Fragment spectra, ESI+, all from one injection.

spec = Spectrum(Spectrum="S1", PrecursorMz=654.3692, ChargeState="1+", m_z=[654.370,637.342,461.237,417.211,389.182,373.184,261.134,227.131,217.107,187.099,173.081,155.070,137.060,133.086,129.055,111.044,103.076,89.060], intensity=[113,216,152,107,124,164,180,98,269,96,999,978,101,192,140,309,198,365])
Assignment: Formula C30H52O14 ([M+NH4]+), rings plus double bonds: 5. No structure assigned. Elutes at 4.8 min.
Peak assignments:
  89.060 C4H9O2+
  103.076 C5H11O2+
  111.044 C6H7O2+
  129.055 C6H9O3+
  133.086 C6H13O3+
  137.060 C8H9O2+
  173.081 C8H13O4+
  217.107 C10H17O5+
  261.134 C12H21O6+
  389.182 C18H29O9+
  417.211 C20H33O9+
  461.237 C22H37O10+
  637.342 C30H53O14+
  654.370 C30H56NO14+ (precursor)

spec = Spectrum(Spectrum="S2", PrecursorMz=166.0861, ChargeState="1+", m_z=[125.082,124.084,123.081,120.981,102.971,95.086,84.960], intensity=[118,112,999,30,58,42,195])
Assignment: Ion formula C9H12NO2+; adduct and structure open. Elutes at 5.1 min.
Peak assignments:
  95.086 C7H11+
  123.081 C8H11O+

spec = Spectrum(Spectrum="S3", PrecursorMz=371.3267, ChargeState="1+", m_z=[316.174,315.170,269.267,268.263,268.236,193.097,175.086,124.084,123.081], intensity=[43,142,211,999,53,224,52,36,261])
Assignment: Ion formula C21H43N2O3+; adduct and structure open. Elutes at 5.4 min.
Peak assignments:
  123.081 C8H11O+
  268.263 C17H34NO+

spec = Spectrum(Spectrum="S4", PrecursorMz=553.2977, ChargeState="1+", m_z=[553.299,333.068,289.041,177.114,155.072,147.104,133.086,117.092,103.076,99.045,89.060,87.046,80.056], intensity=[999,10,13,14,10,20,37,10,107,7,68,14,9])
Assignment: C24H50KO11+; most likely C24H50O11 as [M+K]+. No structure assigned. Class: Organooxygen compounds. Another ion of the same compound would help confirm this. Elutes at 3.7 min.
Peak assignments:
  89.060 C4H9O2+
  99.045 C5H7O2+
  103.076 C5H11O2+
  117.092 C6H13O2+
  133.086 C6H13O3+
  553.299 C24H50KO11+ (precursor)

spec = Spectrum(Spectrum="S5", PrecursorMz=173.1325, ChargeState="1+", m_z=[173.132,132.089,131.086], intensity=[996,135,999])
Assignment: Tentative composition C13H17+. Elutes at 6.9 min.
Peak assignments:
  131.086 C10H11+
  173.132 C13H17+ (precursor)

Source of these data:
Sample origin: Homo sapiens
MS platform: Q Exactive
Preparation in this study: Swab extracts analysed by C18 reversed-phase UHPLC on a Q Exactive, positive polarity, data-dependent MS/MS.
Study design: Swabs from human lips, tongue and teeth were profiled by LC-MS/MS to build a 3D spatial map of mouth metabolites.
Material: mouth swab
Method: C18 RP-UHPLC, Q Exactive, positive mode
Dataset: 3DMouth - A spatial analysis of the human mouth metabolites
Tags: Human, Swab, Mouth, Teeth
